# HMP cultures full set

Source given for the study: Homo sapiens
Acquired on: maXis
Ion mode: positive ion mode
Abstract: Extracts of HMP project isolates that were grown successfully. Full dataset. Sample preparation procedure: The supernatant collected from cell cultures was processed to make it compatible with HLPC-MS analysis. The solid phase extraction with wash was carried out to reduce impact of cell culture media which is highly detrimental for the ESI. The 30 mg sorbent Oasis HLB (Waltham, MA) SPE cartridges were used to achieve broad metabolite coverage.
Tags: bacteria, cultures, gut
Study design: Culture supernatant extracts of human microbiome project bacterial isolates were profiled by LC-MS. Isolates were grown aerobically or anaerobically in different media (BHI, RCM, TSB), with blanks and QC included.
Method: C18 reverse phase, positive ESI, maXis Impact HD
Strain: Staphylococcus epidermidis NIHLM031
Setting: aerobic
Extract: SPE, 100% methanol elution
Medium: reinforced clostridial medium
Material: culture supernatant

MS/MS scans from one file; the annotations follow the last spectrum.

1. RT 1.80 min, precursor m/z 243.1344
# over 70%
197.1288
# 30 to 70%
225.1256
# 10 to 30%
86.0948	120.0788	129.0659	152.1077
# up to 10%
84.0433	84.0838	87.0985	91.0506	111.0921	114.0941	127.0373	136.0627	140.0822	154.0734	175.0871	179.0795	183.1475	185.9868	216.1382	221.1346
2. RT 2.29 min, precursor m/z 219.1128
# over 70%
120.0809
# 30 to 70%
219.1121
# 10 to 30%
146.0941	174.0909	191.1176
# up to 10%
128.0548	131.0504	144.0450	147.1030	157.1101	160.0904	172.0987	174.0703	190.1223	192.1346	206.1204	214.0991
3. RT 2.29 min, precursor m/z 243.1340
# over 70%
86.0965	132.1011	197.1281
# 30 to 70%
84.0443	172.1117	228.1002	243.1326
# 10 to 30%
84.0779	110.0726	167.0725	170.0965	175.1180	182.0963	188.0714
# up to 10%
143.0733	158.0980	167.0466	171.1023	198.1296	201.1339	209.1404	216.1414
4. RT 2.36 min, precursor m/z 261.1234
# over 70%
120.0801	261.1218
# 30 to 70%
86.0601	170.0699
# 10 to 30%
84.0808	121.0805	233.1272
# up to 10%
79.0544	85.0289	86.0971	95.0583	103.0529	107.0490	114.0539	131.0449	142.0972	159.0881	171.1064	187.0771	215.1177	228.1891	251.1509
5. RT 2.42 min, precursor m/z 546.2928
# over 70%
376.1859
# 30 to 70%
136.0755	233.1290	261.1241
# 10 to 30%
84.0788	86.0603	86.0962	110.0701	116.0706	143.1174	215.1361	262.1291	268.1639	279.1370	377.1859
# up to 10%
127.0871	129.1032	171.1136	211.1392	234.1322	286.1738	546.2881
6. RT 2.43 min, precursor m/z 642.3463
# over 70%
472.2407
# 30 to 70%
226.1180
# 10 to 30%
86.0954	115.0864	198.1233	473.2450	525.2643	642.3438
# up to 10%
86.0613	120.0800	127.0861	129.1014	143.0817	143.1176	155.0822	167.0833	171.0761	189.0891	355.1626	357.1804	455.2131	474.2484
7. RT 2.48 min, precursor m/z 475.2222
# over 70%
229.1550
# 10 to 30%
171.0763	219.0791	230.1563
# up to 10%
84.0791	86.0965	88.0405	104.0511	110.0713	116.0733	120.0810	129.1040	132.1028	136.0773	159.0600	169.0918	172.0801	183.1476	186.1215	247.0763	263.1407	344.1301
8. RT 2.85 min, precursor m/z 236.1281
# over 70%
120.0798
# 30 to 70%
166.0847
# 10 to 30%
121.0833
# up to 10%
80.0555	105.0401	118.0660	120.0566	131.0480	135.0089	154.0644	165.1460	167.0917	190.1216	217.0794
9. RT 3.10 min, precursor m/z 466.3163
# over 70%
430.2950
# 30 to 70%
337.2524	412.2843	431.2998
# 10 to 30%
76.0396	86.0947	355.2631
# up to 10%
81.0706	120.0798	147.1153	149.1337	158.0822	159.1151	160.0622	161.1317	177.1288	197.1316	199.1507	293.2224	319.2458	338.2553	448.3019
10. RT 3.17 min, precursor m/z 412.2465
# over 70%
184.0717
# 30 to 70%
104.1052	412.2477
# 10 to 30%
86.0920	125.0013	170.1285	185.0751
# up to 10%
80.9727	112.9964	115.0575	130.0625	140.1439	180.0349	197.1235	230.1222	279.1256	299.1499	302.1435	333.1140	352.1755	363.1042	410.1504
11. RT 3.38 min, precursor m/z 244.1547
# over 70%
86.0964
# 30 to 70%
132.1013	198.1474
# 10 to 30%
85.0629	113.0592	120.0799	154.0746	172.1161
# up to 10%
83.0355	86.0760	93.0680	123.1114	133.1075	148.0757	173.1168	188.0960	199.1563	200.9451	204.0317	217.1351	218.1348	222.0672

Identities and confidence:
1 (243.1344): Likely formula C11H18N2O4 ([M+H]+, ion C11H19N2O4+).
Fragment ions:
- 197.1288 C10H17N2O2+
- 175.0871 C10H11N2O+
- 152.1077 C9H14NO+
- 129.0659 C5H9N2O2+
- 111.0921 C6H11N2+
- 91.0506 C2H7N2O2+
- 84.0433 C4H6NO+
Chance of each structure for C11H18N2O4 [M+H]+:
- CC(C)CC1NC(=O)C(CCC(=O)O)NC1=O: 0.06
- PyroglutamylIsoleucine, CCC(C)C(NC(=O)C1CCC(=O)N1)C(=O)O: 0.04
- not listed: 0.90
2 (219.1128): Composition C12H15N2O2+; not identified further. Class: Carboxylic acids and derivatives.
Fragment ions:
- 219.1121 C12H15N2O2+ (precursor)
- 191.1176 C11H15N2O+
- 174.0909 C11H12NO+
- 144.0450 C9H6NO+
Chance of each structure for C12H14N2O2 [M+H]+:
- Cyclo(L-Phe-Ala), CC1NC(=O)C(Cc2ccccc2)NC1=O: 0.46
- not listed: 0.54
3 (243.1340): Likely formula C11H18N2O4 ([M+H]+, ion C11H19N2O4+). Class: Carboxylic acids and derivatives.
Fragment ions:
- 243.1326 C11H19N2O4+ (precursor)
- 197.1281 C10H17N2O2+
- 171.1023 C9H15O3+
- 132.1011 C6H14NO2+
- 86.0965 C5H12N+
- 84.0443 C4H6NO+
Chance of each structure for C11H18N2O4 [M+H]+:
- Pyroglutamylleucine, CC(C)CC(NC(=O)C1CCC(=O)N1)C(=O)O: 0.38
- 2-[(5-oxopyrrolidine-2-carbonyl)amino]hexanoic acid, CCCCC(NC(=O)C1CCC(=O)N1)C(=O)O: 0.06
- PyroglutamylIsoleucine, CCC(C)C(NC(=O)C1CCC(=O)N1)C(=O)O: 0.05
- not listed: 0.51
4 (261.1234): Likely formula C14H16N2O3 ([M+H]+, ion C14H17N2O3+). Class: Carboxylic acids and derivatives.
Fragment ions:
- 261.1218 C14H17N2O3+ (precursor)
- 233.1272 C13H17N2O2+
- 215.1177 C13H15N2O+
- 131.0449 C4H7N2O3+
- 114.0539 C5H8NO2+
- 107.0490 C7H7O+
- 103.0529 C8H7+
- 86.0971 C5H12N+
- 86.0601 C4H8NO+
- 85.0289 C4H5O2+
- 84.0808 C5H10N+
- 79.0544 C6H7+
Chance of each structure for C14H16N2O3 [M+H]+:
- cyclo(Phe-4-Hyp), O=C1C(Cc2ccccc2)N=C(O)C2CC(O)CN12: 0.30
- cyclo(-L-Phe-D-6-Hyp), O=C1C(Cc2ccccc2)N=C(O)C2(O)CCCN12: 0.29
- 3S-hydroxylcyclo(S-Pro-S-Phe), O=C1NC(Cc2ccccc2)C(=O)N2C(O)CCC12: 0.05
- not listed: 0.36
5 (546.2928): Likely formula C27H39N5O7 ([M+H]+, ion C27H40N5O7+). Class: Polypeptides.
Fragment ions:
- 546.2881 C27H40N5O7+ (precursor)
- 376.1859 C19H26N3O5+
- 286.1738 C13H24N3O4+
- 279.1370 C19H19O2+
- 268.1639 C13H22N3O3+
- 261.1241 C14H17N2O3+
- 233.1290 C13H17N2O2+
- 211.1392 C6H19N4O4+
- 171.1136 C8H15N2O2+
- 143.1174 C7H15N2O+
- 136.0755 C8H10NO+
- 127.0871 C6H11N2O+
- 116.0706 C5H10NO2+
- 110.0701 C5H8N3+
- 86.0962 C5H12N+
- 86.0603 C4H8NO+
Chance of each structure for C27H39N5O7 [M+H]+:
- CC(N)C(=O)NC(C(=O)N1CCCC1C(=O)NC(Cc1ccc(O)cc1)C(=O)N1CCCC1C(=O)O)C(C)C: 0.09
- CCC(C)C(NC(=O)CN)C(=O)N1CCCC1C(=O)NC(Cc1ccc(O)cc1)C(=O)N1CCCC1C(=O)O (in silico): 0.03
- not listed: 0.88
6 (642.3463): Likely formula C28H47N7O10 ([M+H]+, ion C28H48N7O10+).
Fragment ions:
- 642.3438 C28H48N7O10+ (precursor)
- 357.1804 C20H25N2O4+
- 355.1626 C15H23N4O6+
- 226.1180 C10H16N3O3+
- 198.1233 C9H16N3O2+
- 171.0761 C7H11N2O3+
- 155.0822 C7H11N2O2+
- 143.1176 C7H15N2O+
- 143.0817 C6H11N2O2+
- 129.1014 C6H13N2O+
- 127.0861 C6H11N2O+
- 115.0864 C5H11N2O+
- 86.0954 C5H12N+
7 (475.2222): Composition C20H35N4O7S+; not identified further.
Fragment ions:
- 229.1550 C11H21N2O3+
- 171.0763 C7H11N2O3+
- 86.0965 C5H12N+
8 (236.1281): Level 2: Phe-C4:0 | C13H17NO3 | [M+H]+ | CCCC(=O)NC(Cc1ccccc1)C(=O)O.
Fragment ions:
- 190.1216 C12H16NO+
- 166.0847 C9H12NO2+ (*NC(Cc1ccccc1)C(=O)O)
- 131.0480 C9H7O+
9 (466.3163): Level 3: C26H43NO6 | [M+H]+ | glycohyocholic acid or isomer | CC(CCC(=O)NCC(=O)O)C1CCC2C3C(O)C(O)C4CC(O)CCC4(C)C3CCC12C. Belongs to Lipids and lipid-like molecules / Steroids and steroid derivatives.
Fragment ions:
- 448.3019 C26H42NO5+
- 430.2950 C26H40NO4+
- 412.2843 C26H38NO3+
- 355.2631 C24H35O2+
- 337.2524 C24H33O+
- 319.2458 C17H35O5+
- 76.0396 C2H6NO2+
10 (412.2465): lysophosphatidylcholine; LPC 10:0; C18H38NO7P; [M+H]+.
Fragment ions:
- 412.2477 C18H39NO7P+ (precursor)
- 184.0717 C5H15NO4P+
- 140.1439 C9H18N+
- 80.9727 H2O3P+
11 (244.1547): Composition C12H22NO4+; not identified further.
Fragment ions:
- 198.1474 C11H20NO2+
- 148.0757 C9H10NO+
- 132.1013 C6H14NO2+
- 113.0592 C6H9O2+
- 86.0964 C5H12N+
